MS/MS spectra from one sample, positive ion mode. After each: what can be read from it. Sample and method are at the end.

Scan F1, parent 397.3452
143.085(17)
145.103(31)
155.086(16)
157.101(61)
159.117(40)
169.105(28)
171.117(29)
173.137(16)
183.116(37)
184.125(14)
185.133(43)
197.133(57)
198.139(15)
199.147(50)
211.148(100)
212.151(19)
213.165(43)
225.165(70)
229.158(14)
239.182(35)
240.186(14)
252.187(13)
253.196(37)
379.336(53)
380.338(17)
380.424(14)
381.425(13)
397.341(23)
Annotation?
Ion formula C28H45O+; adduct and structure open. Class: Steroids and steroid derivatives. Elutes at 8.3 min.
Fragment ions: m/z 379.336 C28H43+ (H2O lost); m/z 253.196 C19H25+ (C9H20O lost); m/z 252.187 C19H24+•; m/z 229.158 C16H21O+ (C12H24 lost); m/z 225.165 C17H21+ (C11H24O lost); m/z 213.165 C16H21+ (C12H24O lost); m/z 211.148 C16H19+ (C12H26O lost); m/z 197.133 C15H17+; m/z 185.133 C14H17+; m/z 184.125 C14H16+•; m/z 183.116 C14H15+; m/z 171.117 C13H15+; m/z 159.117 C12H15+; m/z 157.101 C12H13+; m/z 155.086 C12H11+; m/z 143.085 C11H11+

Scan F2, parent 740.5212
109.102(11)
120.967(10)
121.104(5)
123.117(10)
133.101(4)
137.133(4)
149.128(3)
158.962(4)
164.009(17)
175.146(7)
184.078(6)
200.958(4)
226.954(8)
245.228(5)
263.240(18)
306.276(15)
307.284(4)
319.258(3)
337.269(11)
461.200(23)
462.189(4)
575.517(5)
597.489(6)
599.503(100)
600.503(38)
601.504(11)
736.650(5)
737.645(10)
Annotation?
Ion formula C41H75NO8P+; adduct and structure open. Class: Glycerophospholipids. Elutes at 12.2 min.
Fragment ions: m/z 599.503 C39H67O4+ (C2H8NO4P lost); m/z 245.228 C18H29+; m/z 123.117 C9H15+; m/z 109.102 C8H13+

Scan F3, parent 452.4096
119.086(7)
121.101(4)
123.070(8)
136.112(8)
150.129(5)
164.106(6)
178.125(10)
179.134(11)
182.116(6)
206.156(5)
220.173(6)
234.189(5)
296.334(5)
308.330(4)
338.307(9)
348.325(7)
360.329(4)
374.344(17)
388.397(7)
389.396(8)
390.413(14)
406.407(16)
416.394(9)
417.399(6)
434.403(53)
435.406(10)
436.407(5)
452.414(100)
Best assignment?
C28H54NO3+; most likely C28H53NO3 as [M+H]+. No structure assigned. Elutes at 8.2 min.
Fragment ions: m/z 452.414 C28H54NO3+ (precursor); m/z 434.403 C28H52NO2+ (H2O lost); m/z 417.399 C28H51NO+•; m/z 406.407 C27H52NO+ (CH2O2 lost); m/z 390.413 C27H52N+ (CH2O3 lost); m/z 388.397 C27H50N+ (CH2O2 + H2O lost); m/z 374.344 C25H44NO+ (C3H10O2 lost); m/z 338.307 C21H40NO2+ (C7H14O lost); m/z 296.334 C20H42N+ (C8H12O3 lost); m/z 150.129 C10H16N+; m/z 136.112 C9H14N+; m/z 121.101 C9H13+; m/z 119.086 C9H11+

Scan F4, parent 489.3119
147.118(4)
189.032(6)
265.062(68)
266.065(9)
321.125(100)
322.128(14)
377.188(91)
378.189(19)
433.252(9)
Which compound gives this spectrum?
C29H46O4P+; most likely C29H45O4P as [M+H]+. No structure assigned. Class: Organic phosphoric acids and derivatives. Elutes at 8.5 min.
Fragment ions: m/z 433.252 C25H38O4P+ (C4H8 lost); m/z 377.188 C21H30O4P+ (C8H16 lost); m/z 321.125 C17H22O4P+ (C12H24 lost); m/z 265.062 C13H14O4P+; m/z 189.032 C7H10O4P+; m/z 147.118 C11H15+
Possible structures for C29H45O4P [M+H]+ (probability): 30% bis(2,4-ditert-butylphenyl) methyl phosphate, COP(=O)(Oc1ccc(C(C)(C)C)cc1C(C)(C)C)Oc1ccc(C(C)(C)C)cc1C(C)(C)C; 8% Cc1cc(C(C)(C)C)c(OP(=O)(O)Oc2ccc(C(C)(C)C)cc2C(C)(C)C)c(C(C)(C)C)c1 (in silico); 62% something else

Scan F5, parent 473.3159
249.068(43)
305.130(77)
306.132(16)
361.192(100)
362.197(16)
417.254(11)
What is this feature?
C29H46O3P+; most likely C29H45O3P as [M+H]+. No structure assigned. Class: Benzene and substituted derivatives. Elutes at 8.5 min.
Fragment ions: m/z 361.192 C21H30O3P+ (C8H16 lost); m/z 305.130 C17H22O3P+ (C12H24 lost); m/z 249.068 C13H14O3P+
Possible structures for C29H45O3P [M+H]+ (probability): 25% CC(C)(C)c1ccc(OP(C)(=O)Oc2ccc(C(C)(C)C)cc2C(C)(C)C)c(C(C)(C)C)c1; 14% bis(2,4-ditert-butylphenyl) methyl phosphite, COP(Oc1ccc(C(C)(C)C)cc1C(C)(C)C)Oc1ccc(C(C)(C)C)cc1C(C)(C)C; 11% Cc1cc(C(C)(C)C)c(OP(O)Oc2ccc(C(C)(C)C)cc2C(C)(C)C)c(C(C)(C)C)c1; 50% something else

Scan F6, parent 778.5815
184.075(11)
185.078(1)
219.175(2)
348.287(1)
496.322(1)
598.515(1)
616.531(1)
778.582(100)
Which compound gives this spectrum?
No annotation. Elutes at 9.3 min.

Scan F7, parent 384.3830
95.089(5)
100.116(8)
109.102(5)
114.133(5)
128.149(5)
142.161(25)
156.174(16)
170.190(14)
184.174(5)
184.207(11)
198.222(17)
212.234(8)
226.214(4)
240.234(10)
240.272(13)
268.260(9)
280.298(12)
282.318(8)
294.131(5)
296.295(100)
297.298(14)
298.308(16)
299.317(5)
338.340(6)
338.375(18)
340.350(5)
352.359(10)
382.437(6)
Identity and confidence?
Ion formula C24H50NO2+; adduct and structure open. Elutes at 9.0 min.
Fragment ions: m/z 352.359 C23H46NO+ (CH4O lost); m/z 296.295 C19H38NO+ (C5H12O lost); m/z 282.318 C19H40N+ (C5H10O2 lost); m/z 240.234 C15H30NO+ (C9H20O lost); m/z 198.222 C13H28N+ (C11H22O2 lost); m/z 184.207 C12H26N+; m/z 142.161 C9H20N+; m/z 109.102 C8H13+

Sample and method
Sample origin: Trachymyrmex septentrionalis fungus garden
MS platform: maXis
Study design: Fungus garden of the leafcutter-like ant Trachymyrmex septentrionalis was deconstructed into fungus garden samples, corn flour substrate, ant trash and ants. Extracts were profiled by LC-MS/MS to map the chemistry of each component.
Material: fungus garden
Method: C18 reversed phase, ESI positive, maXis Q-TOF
Extract: dichloromethane:methanol 2:1
Dataset: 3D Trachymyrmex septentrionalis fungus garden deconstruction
